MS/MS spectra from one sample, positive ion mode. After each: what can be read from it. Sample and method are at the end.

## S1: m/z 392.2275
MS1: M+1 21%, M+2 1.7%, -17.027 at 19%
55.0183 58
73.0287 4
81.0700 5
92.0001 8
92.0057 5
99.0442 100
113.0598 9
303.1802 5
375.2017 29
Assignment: Best ion formula, uncertain: C18H34NO8+. Estimated probability 0.70. RT 56 s. Energy setting: 53.
Assigned peaks: 375.2017: C18H31O8+ loss of NH3; 303.1802: C15H27O6+ loss of C3H7NO2; 113.0598: C6H9O2+; 99.0442: C5H7O2+; 81.0700: C6H9+; 73.0287: C3H5O2+; 55.0183: C3H3O+

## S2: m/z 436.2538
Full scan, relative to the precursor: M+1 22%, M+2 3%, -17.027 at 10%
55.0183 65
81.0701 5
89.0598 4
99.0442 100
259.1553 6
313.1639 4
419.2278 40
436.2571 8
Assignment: Level 4: C20H34O9 | [M+NH4]+. RT 56 s. Energy setting: 53.
Assigned peaks: 436.2571: precursor; 419.2278: C20H35O9+ loss of NH3; 259.1553: C13H23O5+; 99.0442: C5H7O2+; 89.0598: C4H9O2+; 81.0701: C6H9+; 55.0183: C3H3O+

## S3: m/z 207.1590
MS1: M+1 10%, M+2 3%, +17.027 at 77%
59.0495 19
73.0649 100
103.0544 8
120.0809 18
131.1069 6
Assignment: Formula only (level 4): ion C10H23O4+; adduct uncertain. RT 59 s. Energy setting: 53.
Assigned peaks: 131.1069: C7H15O2+ loss of C3H8O2; 73.0649: C4H9O+; 59.0495: C3H7O+

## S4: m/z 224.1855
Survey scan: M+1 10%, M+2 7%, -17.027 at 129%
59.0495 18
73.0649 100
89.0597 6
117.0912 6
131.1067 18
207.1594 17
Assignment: C10H26NO4+; most likely C10H22O4 as [M+NH4]+. No structure assigned. Estimated probability 0.96. RT 59 s. Energy setting: 53.
Assigned peaks: 207.1594: C10H23O4+ loss of NH3; 131.1067: C7H15O2+ loss of C3H11NO2; 117.0912: C6H13O2+; 89.0597: C4H9O2+; 73.0649: C4H9O+; 59.0495: C3H7O+
Possible structures for C10H22O4 [M+NH4]+ (probability): COCC(C)OCC(C)OCC(C)O 0.25; none of these 0.75

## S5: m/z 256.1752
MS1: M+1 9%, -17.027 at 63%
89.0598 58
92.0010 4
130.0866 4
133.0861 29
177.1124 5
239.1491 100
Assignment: Best structure, with high confidence: pentaethylene glycol, OCCOCCOCCOCCOCCO (C10H22O6, [M+NH4]+). Class: Organooxygen compounds. Estimated probability 0.90. RT 88 s. Energy setting: 53.
Assigned peaks: 239.1491: C10H23O6+ loss of NH3; 177.1124: C8H17O4+ (piece *CCOCCOCCOCCO); 133.0861: C6H13O3+ (piece *CCOCCOCCO); 89.0598: C4H9O2+ (piece *CCOCCO)
Possible structures for C10H22O6 [M+NH4]+ (probability): pentaethylene glycol, OCCOCCOCCOCCOCCO 0.90; none of these 0.10

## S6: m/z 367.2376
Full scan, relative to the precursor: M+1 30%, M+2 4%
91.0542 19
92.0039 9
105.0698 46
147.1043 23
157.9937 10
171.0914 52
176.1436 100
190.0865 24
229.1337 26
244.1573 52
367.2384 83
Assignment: C23H31N2O2+; most likely C23H30N2O2 as [M+H]+. No structure assigned. Estimated probability 0.82. RT 225 s. Energy setting: 53.
Assigned peaks: 367.2384: precursor; 244.1573: C15H20N2O+•; 229.1337: C14H17N2O+; 190.0865: C11H12NO2+; 176.1436: C12H18N+; 171.0914: C11H11N2+; 147.1043: C10H13N+•; 105.0698: C8H9+; 91.0542: C7H7+
Possible structures for C23H30N2O2 [M+H]+ (probability): 2-Benzyl-2-dimethylamino-1-(4-morpholinophenyl)-1-butanone, CCC(Cc1ccccc1)(C(=O)c1ccc(N2CCOCC2)cc1)N(C)C 0.25; none of these 0.75

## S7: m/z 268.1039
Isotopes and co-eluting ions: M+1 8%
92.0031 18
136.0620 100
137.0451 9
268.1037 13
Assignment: Composition C10H14N5O4+; not identified further. Estimated probability 0.92. RT 232 s. Energy setting: 53.
Assigned peaks: 268.1037: precursor; 137.0451: C5H5N4O+; 136.0620: C5H6N5+
Possible structures for C10H13N5O4 [M+H]+ (probability): 2-(hydroxymethyl)-5-(2-imino-1H-purin-9-yl)oxolane-3,4-diol, N=c1nc2c(c[nH]1)ncn2C1OC(CO)C(O)C1O 0.09; 2-(6-aminopurin-9-yl)-5-methoxyoxolane-3,4-diol, COC1OC(n2cnc3c(N)ncnc32)C(O)C1O 0.06; 2-(6-aminopurin-9-yl)oxane-3,4,5-triol, Nc1ncnc2c1ncn2C1OCC(O)C(O)C1O 0.05; Adenosine, Nc1ncnc2c1ncn2C1OC(CO)C(O)C1O 0.04; none of these 0.76

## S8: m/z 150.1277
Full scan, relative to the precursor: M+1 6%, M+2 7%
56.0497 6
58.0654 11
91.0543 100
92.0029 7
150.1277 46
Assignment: Composition C10H16N+; not identified further. Estimated probability 1.00. RT 287 s. Energy setting: 53.
Assigned peaks: 150.1277: precursor; 91.0543: C7H7+ loss of C3H9N; 58.0654: C3H8N+ loss of C7H8; 56.0497: C3H6N+ loss of C7H10

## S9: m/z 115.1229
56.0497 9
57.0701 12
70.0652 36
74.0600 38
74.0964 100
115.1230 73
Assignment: Composition C6H15N2+; not identified further. Estimated probability 1.00. RT 293 s. Energy setting: 53.
Assigned peaks: 115.1230: precursor; 74.0964: C4H12N+ loss of C2H3N; 70.0652: C4H8N+ loss of C2H7N; 57.0701: C4H9+ loss of C2H6N2; 56.0497: C3H6N+ loss of C3H9N

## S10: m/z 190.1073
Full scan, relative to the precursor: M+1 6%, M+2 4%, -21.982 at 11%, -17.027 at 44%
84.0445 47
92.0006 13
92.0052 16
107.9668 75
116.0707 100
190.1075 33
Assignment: Composition C8H16NO4+; not identified further. Estimated probability 0.95. RT 322 s. Energy setting: 53.
Assigned peaks: 190.1075: precursor; 116.0707: C5H10NO2+ loss of C3H6O2; 84.0445: C4H6NO+

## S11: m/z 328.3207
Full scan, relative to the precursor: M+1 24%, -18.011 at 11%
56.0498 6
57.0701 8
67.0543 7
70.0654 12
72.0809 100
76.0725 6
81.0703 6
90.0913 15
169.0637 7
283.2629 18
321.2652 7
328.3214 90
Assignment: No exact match. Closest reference: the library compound, CCCCCCCCCCCCCCCC(=O)NC(C(=O)O)C(C)C ([M+H]+ 356.3159), shifted by -27.9949 (-CO). 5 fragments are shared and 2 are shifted. Likely C20H41NO2, observed as [M+H]+. Treat the relationship as a lead only. RT 422 s. Energy setting: 53.
Assigned peaks: 328.3214: precursor; 90.0913: C4H12NO+; 81.0703: C6H9+; 72.0809: C4H10N+; 70.0654: C4H8N+; 67.0543: C5H7+; 57.0701: C4H9+

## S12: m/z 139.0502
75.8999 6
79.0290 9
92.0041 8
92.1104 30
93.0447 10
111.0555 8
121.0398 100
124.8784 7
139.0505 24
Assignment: C6H7N2O2+; most likely C6H6N2O2 as [M+H]+. No structure assigned. Estimated probability 0.95. RT 570 s. Energy setting: 53.
Assigned peaks: 139.0505: precursor; 121.0398: C6H5N2O+ loss of H2O; 111.0555: C5H7N2O+ loss of CO; 93.0447: C5H5N2+ loss of CH2O2; 79.0290: C4H3N2+ loss of C2H4O2
Possible structures for C6H6N2O2 [M+H]+ (probability): Urocanic acid, O=C(O)C=Cc1cnc[nH]1 0.29; 4-aminonicotinic acid, Nc1ccncc1C(=O)O 0.06; 2-aminonicotinic acid, Nc1ncccc1C(=O)O 0.05; none of these 0.60

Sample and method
MS platform: Thermo Q Exactive Orbitrap
Study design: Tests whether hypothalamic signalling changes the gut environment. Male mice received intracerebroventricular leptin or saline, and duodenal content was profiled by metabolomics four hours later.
Run type: blank
Title: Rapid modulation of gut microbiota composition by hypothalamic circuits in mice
